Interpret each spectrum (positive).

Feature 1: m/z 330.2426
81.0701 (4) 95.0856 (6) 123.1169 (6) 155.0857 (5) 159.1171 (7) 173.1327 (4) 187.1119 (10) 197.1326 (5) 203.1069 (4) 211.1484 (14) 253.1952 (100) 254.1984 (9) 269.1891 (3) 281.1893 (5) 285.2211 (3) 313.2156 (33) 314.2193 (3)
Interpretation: Best ion formula, uncertain: C21H32NO2+. Another ion of the same compound would help confirm this. Retention 277 s.
Peaks: 95.0856: C7H11+ | 155.0857: C12H11+ loss of C9H21NO2 | 187.1119: C13H15O+ loss of C8H17NO | 197.1326: C15H17+ loss of C6H15NO2 | 203.1069: C13H15O2+ loss of C8H17N | 211.1484: C16H19+ loss of C5H13NO2 | 253.1952: C19H25+ loss of C2H7NO2 | 281.1893: C20H25O+ loss of CH7NO | 313.2156: C21H29O2+ loss of NH3

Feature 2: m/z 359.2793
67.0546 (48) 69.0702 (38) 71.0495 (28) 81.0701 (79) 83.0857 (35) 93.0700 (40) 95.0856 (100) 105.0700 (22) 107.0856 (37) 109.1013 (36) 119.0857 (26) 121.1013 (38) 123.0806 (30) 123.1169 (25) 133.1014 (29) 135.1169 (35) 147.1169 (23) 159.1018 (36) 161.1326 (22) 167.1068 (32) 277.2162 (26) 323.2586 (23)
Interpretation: Likely formula C20H38O5 ([M+H]+, ion C20H39O5+). Retention 265 s.
Peaks: 67.0546: C5H7+ | 69.0702: C5H9+ | 71.0495: C4H7O+ | 81.0701: C6H9+ | 83.0857: C6H11+ | 93.0700: C7H9+ | 95.0856: C7H11+ | 105.0700: C8H9+ | 107.0856: C8H11+ | 109.1013: C8H13+ | 119.0857: C9H11+ | 123.0806: C8H11O+ | 159.1018: C8H15O3+ | 161.1326: C12H17+ loss of C8H22O5 | 167.1068: C10H15O2+ loss of C10H24O3 | 277.2162: C18H29O2+ loss of C2H10O3 | 323.2586: C20H35O3+ loss of 2 H2O

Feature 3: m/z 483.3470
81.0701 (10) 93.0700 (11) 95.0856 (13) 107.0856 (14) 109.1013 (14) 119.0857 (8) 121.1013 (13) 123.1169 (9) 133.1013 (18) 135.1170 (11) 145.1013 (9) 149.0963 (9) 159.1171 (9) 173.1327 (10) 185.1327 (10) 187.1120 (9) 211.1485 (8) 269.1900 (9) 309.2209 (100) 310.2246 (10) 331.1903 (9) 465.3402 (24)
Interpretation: The ion is C31H47O4+. Retention 278 s.
Peaks: 81.0701: C6H9+ | 93.0700: C7H9+ | 95.0856: C7H11+ | 107.0856: C8H11+ | 109.1013: C8H13+ | 119.0857: C9H11+ | 185.1327: C14H17+ | 187.1120: C13H15O+ | 211.1485: C16H19+ | 269.1900: C19H25O+ | 309.2209: C22H29O+ loss of C9H18O3 | 331.1903: C20H27O4+ loss of C11H20

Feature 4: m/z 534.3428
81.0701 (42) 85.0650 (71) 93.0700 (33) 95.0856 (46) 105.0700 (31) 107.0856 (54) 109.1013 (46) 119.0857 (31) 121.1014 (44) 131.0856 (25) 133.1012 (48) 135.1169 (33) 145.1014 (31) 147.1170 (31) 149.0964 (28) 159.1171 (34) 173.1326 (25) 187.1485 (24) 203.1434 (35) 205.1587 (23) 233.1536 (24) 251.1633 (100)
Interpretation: Likely formula C30H44O7 ([M+NH4]+, ion C30H48NO7+). Retention 266 s.
Peaks: 81.0701: C6H9+ | 85.0650: C5H9O+ | 93.0700: C7H9+ | 95.0856: C7H11+ | 105.0700: C8H9+ | 107.0856: C8H11+ | 109.1013: C8H13+ | 119.0857: C9H11+ | 187.1485: C14H19+ | 203.1434: C14H19O+ | 205.1587: C14H21O+ | 233.1536: C15H21O2+ | 251.1633: C15H23O3+

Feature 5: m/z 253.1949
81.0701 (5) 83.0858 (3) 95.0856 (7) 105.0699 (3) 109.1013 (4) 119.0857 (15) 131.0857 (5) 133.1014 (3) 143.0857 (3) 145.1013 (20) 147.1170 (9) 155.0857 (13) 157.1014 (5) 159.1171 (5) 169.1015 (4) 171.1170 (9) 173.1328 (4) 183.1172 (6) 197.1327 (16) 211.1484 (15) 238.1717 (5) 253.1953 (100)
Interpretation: The ion is C19H25+. Retention 283 s.
Peaks: 81.0701: C6H9+ loss of C13H16 | 83.0858: C6H11+ loss of C13H14 | 95.0856: C7H11+ loss of C12H14 | 105.0699: C8H9+ loss of C11H16 | 109.1013: C8H13+ loss of C11H12 | 119.0857: C9H11+ loss of C10H14 | 143.0857: C11H11+ loss of C8H14 | 155.0857: C12H11+ loss of C7H14 | 157.1014: C12H13+ loss of C7H12 | 169.1015: C13H13+ loss of C6H12 | 171.1170: C13H15+ loss of C6H10 | 183.1172: C14H15+ loss of C5H10 | 197.1327: C15H17+ loss of C4H8 | 211.1484: C16H19+ loss of C3H6 | 238.1717: C18H22+• | 253.1953: precursor
Candidates, with the chance of each: 0.10 CC12CCC(O)CC1=CCC1C2CCC23CC2=CCC13 as [M+H-H2O]+ | 0.08 Dehydroepiandrosterone, CC12CCC3C(CC=C4CC(O)CCC43C)C1CCC2=O as [M+H-2H2O]+ | 0.03 CC12C=CCC1C1C(O)C=C3CC(O)CCC3(C)C1CC2 as [M+H-2H2O]+ (in silico) | 0.79 not listed

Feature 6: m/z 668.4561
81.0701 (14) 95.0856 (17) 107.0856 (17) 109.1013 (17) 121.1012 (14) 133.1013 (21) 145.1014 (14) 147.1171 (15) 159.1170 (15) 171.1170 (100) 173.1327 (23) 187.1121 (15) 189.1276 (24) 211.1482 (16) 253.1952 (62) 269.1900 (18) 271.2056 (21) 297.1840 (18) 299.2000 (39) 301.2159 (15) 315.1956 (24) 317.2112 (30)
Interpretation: Likely formula C40H58O7 ([M+NH4]+, ion C40H62NO7+). Retention 284 s.
Peaks: 81.0701: C6H9+ | 95.0856: C7H11+ | 107.0856: C8H11+ | 109.1013: C8H13+ | 171.1170: C13H15+ | 187.1121: C13H15O+ | 189.1276: C13H17O+ | 211.1482: C16H19+ | 253.1952: C19H25+ | 269.1900: C19H25O+ | 271.2056: C19H27O+ | 297.1840: C20H25O2+ | 299.2000: C20H27O2+ | 301.2159: C20H29O2+ | 315.1956: C20H27O3+ | 317.2112: C20H29O3+

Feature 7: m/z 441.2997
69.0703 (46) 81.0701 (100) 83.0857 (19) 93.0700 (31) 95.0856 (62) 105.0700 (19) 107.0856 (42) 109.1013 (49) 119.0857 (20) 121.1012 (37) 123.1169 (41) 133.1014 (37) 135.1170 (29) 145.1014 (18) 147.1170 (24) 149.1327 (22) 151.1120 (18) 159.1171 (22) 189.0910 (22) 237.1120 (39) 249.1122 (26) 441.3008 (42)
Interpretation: Level 3: related to the [M+H]+ ion of 11-Keto-beta-boswellic acid, CC1CCC2(C)CCC3(C)C(=C2C1C)CC(=O)C1C2(C)CCC(O)C(C)(C(=O)O)C2CCC13C, with -C2H6 (-30.0470 Da). That gives C28H40O4 ([M+H]+). Treat the relationship as a lead only. Retention 275 s.
Peaks: 69.0703: C5H9+ | 81.0701: C6H9+ | 83.0857: C6H11+ | 93.0700: C7H9+ | 95.0856: C7H11+ | 105.0700: C8H9+ | 107.0856: C8H11+ | 109.1013: C8H13+ | 119.0857: C9H11+ | 149.1327: C11H17+ | 189.0910: C12H13O2+ | 441.3008: precursor

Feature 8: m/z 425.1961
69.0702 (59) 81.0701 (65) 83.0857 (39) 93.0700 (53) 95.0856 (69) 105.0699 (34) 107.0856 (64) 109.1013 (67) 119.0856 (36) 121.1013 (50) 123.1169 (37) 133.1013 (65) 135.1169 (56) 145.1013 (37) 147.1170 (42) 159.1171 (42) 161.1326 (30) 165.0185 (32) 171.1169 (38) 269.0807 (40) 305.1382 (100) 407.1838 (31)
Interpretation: The ion is C25H29O6+. Retention 265 s.
Peaks: 69.0702: C5H9+ | 81.0701: C6H9+ | 83.0857: C6H11+ | 93.0700: C7H9+ | 95.0856: C7H11+ | 105.0699: C8H9+ | 107.0856: C8H11+ | 109.1013: C8H13+ | 119.0856: C9H11+ | 161.1326: C12H17+ | 165.0185: C8H5O4+ | 171.1169: C13H15+ | 269.0807: C16H13O4+ loss of C9H16O2 | 305.1382: C17H21O5+ loss of C8H8O | 407.1838: C25H27O5+ loss of H2O

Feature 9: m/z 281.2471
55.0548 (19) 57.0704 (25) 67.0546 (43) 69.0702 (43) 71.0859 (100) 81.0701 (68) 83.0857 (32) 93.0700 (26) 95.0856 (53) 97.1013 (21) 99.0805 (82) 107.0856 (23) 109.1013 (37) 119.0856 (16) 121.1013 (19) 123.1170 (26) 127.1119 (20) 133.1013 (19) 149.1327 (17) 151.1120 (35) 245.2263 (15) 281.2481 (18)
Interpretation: Tentative: FA 18:2 (C18H32O2, [M+H]+). The chain is known only by its carbons and double bonds. Retention 280 s.
Peaks: 57.0704: C4H9+ | 67.0546: C5H7+ | 69.0702: C5H9+ | 71.0859: C5H11+ | 81.0701: C6H9+ | 83.0857: C6H11+ loss of C12H22O2 | 93.0700: C7H9+ loss of C11H24O2 | 95.0856: C7H11+ loss of C11H22O2 | 97.1013: C7H13+ loss of C11H20O2 | 99.0805: C6H11O+ loss of C12H22O | 107.0856: C8H11+ loss of C10H22O2 | 109.1013: C8H13+ loss of C10H20O2 | 119.0856: C9H11+ loss of C9H22O2 | 149.1327: C11H17+ loss of C7H16O2 | 151.1120: C10H15O+ loss of C8H18O | 245.2263: C18H29+ loss of 2 H2O | 281.2481: precursor

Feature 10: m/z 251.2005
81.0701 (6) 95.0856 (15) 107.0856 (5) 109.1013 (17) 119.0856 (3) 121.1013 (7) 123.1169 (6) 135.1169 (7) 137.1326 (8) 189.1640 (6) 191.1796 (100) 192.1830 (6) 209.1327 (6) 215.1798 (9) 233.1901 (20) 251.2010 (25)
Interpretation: C16H26O2, seen as [M+H]+. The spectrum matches Sclareolide, C1CC2C(C)(C)CCCC2(C)C2CC(=O)OC12C (MSI level 2). (Naphthofurans). Retention 272 s.
Peaks: 81.0701: C6H9+ loss of C10H18O2 | 95.0856: C7H11+ loss of C9H16O2 | 107.0856: C8H11+ loss of C8H16O2 | 109.1013: C8H13+ loss of C8H14O2 | 119.0856: C9H11+ loss of C7H16O2 | 137.1326: C10H17+ loss of C6H10O2 | 189.1640: C14H21+ loss of C2H6O2 | 191.1796: C14H23+ loss of C2H4O2 | 215.1798: C16H23+ loss of 2 H2O | 233.1901: C16H25O+ loss of H2O | 251.2010: precursor

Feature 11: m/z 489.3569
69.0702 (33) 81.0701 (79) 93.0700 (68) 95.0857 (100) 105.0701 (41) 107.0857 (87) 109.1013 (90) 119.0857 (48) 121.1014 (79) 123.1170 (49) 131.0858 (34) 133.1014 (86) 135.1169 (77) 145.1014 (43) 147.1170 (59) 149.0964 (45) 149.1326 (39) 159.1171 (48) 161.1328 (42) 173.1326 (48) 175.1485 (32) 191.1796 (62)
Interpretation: The ion is C30H49O5+. Likely class: Prenol lipids. Retention 262 s.
Peaks: 69.0702: C5H9+ | 81.0701: C6H9+ | 93.0700: C7H9+ | 95.0857: C7H11+ | 105.0701: C8H9+ | 107.0857: C8H11+ | 109.1013: C8H13+ | 119.0857: C9H11+ | 149.1326: C11H17+ | 161.1328: C12H17+ | 175.1485: C13H19+ | 191.1796: C14H23+

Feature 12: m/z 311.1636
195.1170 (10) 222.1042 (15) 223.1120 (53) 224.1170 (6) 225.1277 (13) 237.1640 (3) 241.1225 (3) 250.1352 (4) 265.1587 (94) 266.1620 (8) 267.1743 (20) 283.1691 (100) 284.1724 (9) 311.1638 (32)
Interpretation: The ion is C20H23O3+. Retention 263 s.
Peaks: 195.1170: C15H15+ loss of C5H8O3 | 222.1042: C16H14O+• | 223.1120: C16H15O+ loss of C4H8O2 | 225.1277: C16H17O+ loss of C4H6O2 | 265.1587: C19H21O+ loss of CH2O2 | 267.1743: C19H23O+ loss of CO2 | 283.1691: C19H23O2+ loss of CO | 311.1638: precursor

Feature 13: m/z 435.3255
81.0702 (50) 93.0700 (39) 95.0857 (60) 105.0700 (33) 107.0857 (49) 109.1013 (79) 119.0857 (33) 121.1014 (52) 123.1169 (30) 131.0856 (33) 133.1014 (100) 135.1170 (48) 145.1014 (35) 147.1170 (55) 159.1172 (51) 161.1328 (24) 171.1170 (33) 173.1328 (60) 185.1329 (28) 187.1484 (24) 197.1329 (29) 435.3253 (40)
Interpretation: The ion is C30H43O2+. Retention 284 s.
Peaks: 81.0702: C6H9+ | 93.0700: C7H9+ | 95.0857: C7H11+ | 105.0700: C8H9+ | 107.0857: C8H11+ | 109.1013: C8H13+ | 119.0857: C9H11+ | 161.1328: C12H17+ | 171.1170: C13H15+ | 185.1329: C14H17+ | 187.1484: C14H19+ | 197.1329: C15H17+ | 435.3253: precursor

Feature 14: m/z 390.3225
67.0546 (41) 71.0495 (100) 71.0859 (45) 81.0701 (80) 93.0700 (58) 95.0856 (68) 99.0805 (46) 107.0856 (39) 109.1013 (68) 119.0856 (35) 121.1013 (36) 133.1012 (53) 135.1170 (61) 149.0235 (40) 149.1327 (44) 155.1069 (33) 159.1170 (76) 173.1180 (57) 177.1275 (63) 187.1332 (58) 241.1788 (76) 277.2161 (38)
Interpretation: Likely formula C21H40O5 ([M+NH4]+, ion C21H44NO5+). Retention 281 s.
Peaks: 67.0546: C5H7+ | 71.0495: C4H7O+ | 71.0859: C5H11+ | 81.0701: C6H9+ | 93.0700: C7H9+ | 95.0856: C7H11+ | 99.0805: C6H11O+ | 107.0856: C8H11+ | 109.1013: C8H13+ | 119.0856: C9H11+ | 149.1327: C11H17+ | 155.1069: C9H15O2+ | 177.1275: C12H17O+ | 187.1332: C10H19O3+ | 277.2161: C18H29O2+ loss of C3H15NO3

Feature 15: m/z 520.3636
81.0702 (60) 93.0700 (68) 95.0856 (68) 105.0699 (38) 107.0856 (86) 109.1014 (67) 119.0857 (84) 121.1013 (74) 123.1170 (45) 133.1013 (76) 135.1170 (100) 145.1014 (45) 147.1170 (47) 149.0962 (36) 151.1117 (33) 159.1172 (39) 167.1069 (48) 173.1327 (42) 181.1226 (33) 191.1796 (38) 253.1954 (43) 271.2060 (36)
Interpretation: Likely formula C30H46O6 ([M+NH4]+, ion C30H50NO6+). Retention 286 s.
Peaks: 81.0702: C6H9+ | 93.0700: C7H9+ | 95.0856: C7H11+ | 105.0699: C8H9+ | 107.0856: C8H11+ | 109.1014: C8H13+ | 119.0857: C9H11+ | 151.1117: C10H15O+ | 167.1069: C10H15O2+ | 181.1226: C11H17O2+ | 191.1796: C14H23+ | 253.1954: C19H25+ | 271.2060: C19H27O+

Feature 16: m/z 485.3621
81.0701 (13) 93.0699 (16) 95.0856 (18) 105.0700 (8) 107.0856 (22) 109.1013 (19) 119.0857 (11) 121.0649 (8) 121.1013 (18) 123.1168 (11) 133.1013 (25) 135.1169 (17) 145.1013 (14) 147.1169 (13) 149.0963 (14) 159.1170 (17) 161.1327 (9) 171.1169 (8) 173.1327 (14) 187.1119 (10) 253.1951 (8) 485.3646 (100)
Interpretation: The ion is C31H49O4+. Likely class: Prenol lipids. Retention 273 s.
Peaks: 81.0701: C6H9+ | 93.0699: C7H9+ | 95.0856: C7H11+ | 105.0700: C8H9+ | 107.0856: C8H11+ | 109.1013: C8H13+ | 119.0857: C9H11+ | 121.0649: C8H9O+ | 161.1327: C12H17+ | 171.1169: C13H15+ | 187.1119: C13H15O+ | 253.1951: C19H25+ | 485.3646: precursor

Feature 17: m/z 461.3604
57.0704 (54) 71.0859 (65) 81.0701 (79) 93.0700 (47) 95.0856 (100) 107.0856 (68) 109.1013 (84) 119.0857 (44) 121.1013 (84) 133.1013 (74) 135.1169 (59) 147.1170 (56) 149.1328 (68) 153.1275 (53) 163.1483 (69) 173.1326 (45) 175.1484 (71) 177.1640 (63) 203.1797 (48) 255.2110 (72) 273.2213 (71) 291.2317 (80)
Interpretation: The ion is C29H49O4+. Retention 271 s.
Peaks: 57.0704: C4H9+ | 71.0859: C5H11+ | 81.0701: C6H9+ | 93.0700: C7H9+ | 95.0856: C7H11+ | 107.0856: C8H11+ | 109.1013: C8H13+ | 119.0857: C9H11+ | 149.1328: C11H17+ | 153.1275: C10H17O+ | 163.1483: C12H19+ | 175.1484: C13H19+ | 177.1640: C13H21+ | 203.1797: C15H23+ | 255.2110: C19H27+ | 273.2213: C19H29O+ loss of C10H20O3 | 291.2317: C19H31O2+ loss of C10H18O2

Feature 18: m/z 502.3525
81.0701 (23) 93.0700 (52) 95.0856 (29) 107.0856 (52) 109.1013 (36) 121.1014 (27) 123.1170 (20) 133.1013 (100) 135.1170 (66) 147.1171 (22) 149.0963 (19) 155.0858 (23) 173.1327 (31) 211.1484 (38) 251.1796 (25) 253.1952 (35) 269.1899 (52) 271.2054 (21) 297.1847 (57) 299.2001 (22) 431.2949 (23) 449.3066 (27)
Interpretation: The ion is C30H48NO5+. Retention 279 s.
Peaks: 81.0701: C6H9+ | 93.0700: C7H9+ | 95.0856: C7H11+ | 107.0856: C8H11+ | 109.1013: C8H13+ | 155.0858: C12H11+ | 211.1484: C16H19+ | 251.1796: C19H23+ | 253.1952: C19H25+ | 269.1899: C19H25O+ | 271.2054: C19H27O+ | 297.1847: C20H25O2+ | 299.2001: C20H27O2+ | 431.2949: C30H39O2+ loss of H9NO3 | 449.3066: C30H41O3+ loss of 2 H2O + NH3

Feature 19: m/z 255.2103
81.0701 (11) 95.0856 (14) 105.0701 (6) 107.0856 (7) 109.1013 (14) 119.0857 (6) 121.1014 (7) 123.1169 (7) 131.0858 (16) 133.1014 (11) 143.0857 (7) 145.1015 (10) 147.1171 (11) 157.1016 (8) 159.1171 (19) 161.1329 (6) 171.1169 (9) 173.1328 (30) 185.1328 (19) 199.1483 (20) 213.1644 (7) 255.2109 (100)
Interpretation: The ion is C19H27+. May be an in-source fragment of scan 17. Retention 271 s.
Peaks: 81.0701: C6H9+ loss of C13H18 | 95.0856: C7H11+ loss of C12H16 | 105.0701: C8H9+ loss of C11H18 | 107.0856: C8H11+ loss of C11H16 | 109.1013: C8H13+ loss of C11H14 | 119.0857: C9H11+ loss of C10H16 | 143.0857: C11H11+ loss of C8H16 | 157.1016: C12H13+ loss of C7H14 | 161.1329: C12H17+ loss of C7H10 | 171.1169: C13H15+ loss of C6H12 | 185.1328: C14H17+ loss of C5H10 | 199.1483: C15H19+ loss of C4H8 | 213.1644: C16H21+ loss of C3H6 | 255.2109: precursor

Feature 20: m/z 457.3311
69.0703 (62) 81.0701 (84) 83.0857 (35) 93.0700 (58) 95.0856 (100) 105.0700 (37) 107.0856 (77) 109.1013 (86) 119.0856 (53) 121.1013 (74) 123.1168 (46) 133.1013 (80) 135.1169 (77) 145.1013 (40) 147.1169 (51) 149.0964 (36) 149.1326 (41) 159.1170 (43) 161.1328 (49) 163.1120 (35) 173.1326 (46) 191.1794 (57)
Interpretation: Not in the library, but it fragments like Ergosterol peroxide (CC(C)C(C)C=CC(C)C1CCC2C1(C)CCC1C23C=CC2(CC(O)CCC12C)OO3) offset by +27.9949 = +CO. Formula C29H44O4, [M+H]+. The scaffold is a hypothesis. Retention 282 s.
Peaks: 69.0703: C5H9+ | 81.0701: C6H9+ | 83.0857: C6H11+ | 93.0700: C7H9+ | 95.0856: C7H11+ | 105.0700: C8H9+ | 107.0856: C8H11+ | 109.1013: C8H13+ | 119.0856: C9H11+ | 149.1326: C11H17+ | 161.1328: C12H17+ | 163.1120: C11H15O+

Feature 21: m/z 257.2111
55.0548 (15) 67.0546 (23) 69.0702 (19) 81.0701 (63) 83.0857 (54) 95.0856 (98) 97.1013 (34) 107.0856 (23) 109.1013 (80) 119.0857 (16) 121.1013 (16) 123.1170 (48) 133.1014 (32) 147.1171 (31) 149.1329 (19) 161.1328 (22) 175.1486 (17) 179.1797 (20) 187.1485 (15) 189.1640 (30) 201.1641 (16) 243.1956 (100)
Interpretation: Likely formula C15H28O3 ([M+H]+, ion C15H29O3+). Retention 274 s.
Peaks: 55.0548: C4H7+ | 67.0546: C5H7+ loss of C10H22O3 | 69.0702: C5H9+ loss of C10H20O3 | 81.0701: C6H9+ loss of C9H20O3 | 83.0857: C6H11+ loss of C9H18O3 | 95.0856: C7H11+ loss of C8H18O3 | 97.1013: C7H13+ loss of C8H16O3 | 107.0856: C8H11+ loss of C7H18O3 | 109.1013: C8H13+ loss of C7H16O3 | 119.0857: C9H11+ loss of C6H18O3 | 161.1328: C12H17+ loss of C3H12O3 | 175.1486: C13H19+ loss of C2H10O3 | 179.1797: C13H23+ loss of C2H6O3 | 187.1485: C14H19+ loss of CH10O3 | 189.1640: C14H21+ loss of CH8O3 | 243.1956: C14H27O3+ loss of CH2
Candidates for C15H28O3 [M+H]+, with the chance of each: 0.15 methyl 12-oxotetradecanoate, CCC(=O)CCCCCCCCCCC(=O)OC | 0.85 not listed

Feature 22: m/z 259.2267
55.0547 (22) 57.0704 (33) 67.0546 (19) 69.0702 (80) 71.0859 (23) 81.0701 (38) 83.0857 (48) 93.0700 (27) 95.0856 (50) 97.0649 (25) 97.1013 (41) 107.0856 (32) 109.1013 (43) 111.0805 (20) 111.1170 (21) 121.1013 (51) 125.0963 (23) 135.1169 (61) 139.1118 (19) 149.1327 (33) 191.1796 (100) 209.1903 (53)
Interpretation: Level 3: related to the [M+H]+ ion of Methyl 12-hydroxyoctadecanoate, CCCCCCC(O)CCCCCCCCCCC(=O)OC, with -C4H8 (-56.0626 Da). That gives C15H30O3 ([M+H]+). Probably C4H8 fewer (shorter chain); the site is not known. The link is tentative. Retention 269 s.
Peaks: 55.0547: C4H7+ | 57.0704: C4H9+ | 67.0546: C5H7+ loss of C10H24O3 | 69.0702: C5H9+ loss of C10H22O3 | 71.0859: C5H11+ loss of C10H20O3 | 81.0701: C6H9+ loss of C9H22O3 | 83.0857: C6H11+ loss of C9H20O3 | 93.0700: C7H9+ loss of C8H22O3 | 95.0856: C7H11+ loss of C8H20O3 | 97.0649: C6H9O+ loss of C9H22O2 | 97.1013: C7H13+ loss of C8H18O3 | 107.0856: C8H11+ loss of C7H20O3 | 109.1013: C8H13+ loss of C7H18O3 | 111.0805: C7H11O+ loss of C8H20O2 | 111.1170: C8H15+ loss of C7H16O3 | 125.0963: C8H13O+ loss of C7H18O2 | 139.1118: C9H15O+ loss of C6H16O2 | 191.1796: C14H23+ loss of CH8O3 | 209.1903: C14H25O+ loss of CH6O2

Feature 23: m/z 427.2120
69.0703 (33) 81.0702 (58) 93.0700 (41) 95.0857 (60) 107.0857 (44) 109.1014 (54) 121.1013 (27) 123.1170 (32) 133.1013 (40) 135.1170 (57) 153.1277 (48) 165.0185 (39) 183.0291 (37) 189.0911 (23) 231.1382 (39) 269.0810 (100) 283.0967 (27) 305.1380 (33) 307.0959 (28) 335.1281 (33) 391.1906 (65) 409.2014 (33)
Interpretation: Best ion formula, uncertain: C25H31O6+. Retention 262 s.
Peaks: 69.0703: C5H9+ | 81.0702: C6H9+ | 93.0700: C7H9+ | 95.0857: C7H11+ | 107.0857: C8H11+ | 109.1014: C8H13+ | 153.1277: C10H17O+ | 165.0185: C8H5O4+ | 183.0291: C8H7O5+ | 189.0911: C12H13O2+ | 231.1382: C15H19O2+ loss of C10H12O4 | 269.0810: C16H13O4+ loss of C9H18O2 | 283.0967: C17H15O4+ loss of C8H16O2 | 305.1380: C17H21O5+ loss of C8H10O | 391.1906: C25H27O4+ loss of 2 H2O | 409.2014: C25H29O5+ loss of H2O

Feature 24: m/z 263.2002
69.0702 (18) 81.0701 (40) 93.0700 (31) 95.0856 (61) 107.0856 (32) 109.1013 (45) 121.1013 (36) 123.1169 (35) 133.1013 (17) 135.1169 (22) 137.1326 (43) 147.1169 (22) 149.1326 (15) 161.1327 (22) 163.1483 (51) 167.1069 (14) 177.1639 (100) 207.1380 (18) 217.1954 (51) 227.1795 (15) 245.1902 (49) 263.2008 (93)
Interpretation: The ion is C17H27O2+. Retention 272 s.
Peaks: 69.0702: C5H9+ loss of C12H18O2 | 81.0701: C6H9+ loss of C11H18O2 | 93.0700: C7H9+ loss of C10H18O2 | 95.0856: C7H11+ loss of C10H16O2 | 107.0856: C8H11+ loss of C9H16O2 | 109.1013: C8H13+ loss of C9H14O2 | 137.1326: C10H17+ loss of C7H10O2 | 149.1326: C11H17+ loss of C6H10O2 | 161.1327: C12H17+ loss of C5H10O2 | 163.1483: C12H19+ loss of C5H8O2 | 167.1069: C10H15O2+ loss of C7H12 | 177.1639: C13H21+ loss of C4H6O2 | 207.1380: C13H19O2+ loss of C4H8 | 217.1954: C16H25+ loss of CH2O2 | 227.1795: C17H23+ loss of 2 H2O | 245.1902: C17H25O+ loss of H2O | 263.2008: precursor

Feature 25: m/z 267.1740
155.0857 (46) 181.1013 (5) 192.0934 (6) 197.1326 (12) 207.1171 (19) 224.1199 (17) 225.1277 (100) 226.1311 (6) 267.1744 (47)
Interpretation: The ion is C19H23O+. Retention 283 s.
Peaks: 155.0857: C12H11+ loss of C7H12O | 181.1013: C14H13+ loss of C5H10O | 197.1326: C15H17+ loss of C4H6O | 207.1171: C16H15+ loss of C3H8O | 224.1199: C16H16O+• | 225.1277: C16H17O+ loss of C3H6 | 267.1744: precursor

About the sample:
Source given for the study: environmental samples
MS platform: Q Exactive
Preparation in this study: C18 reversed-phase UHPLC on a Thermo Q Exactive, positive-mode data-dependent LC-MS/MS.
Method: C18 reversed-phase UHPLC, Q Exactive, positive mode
Dataset: EMP 500 Metabolomics
MassIVE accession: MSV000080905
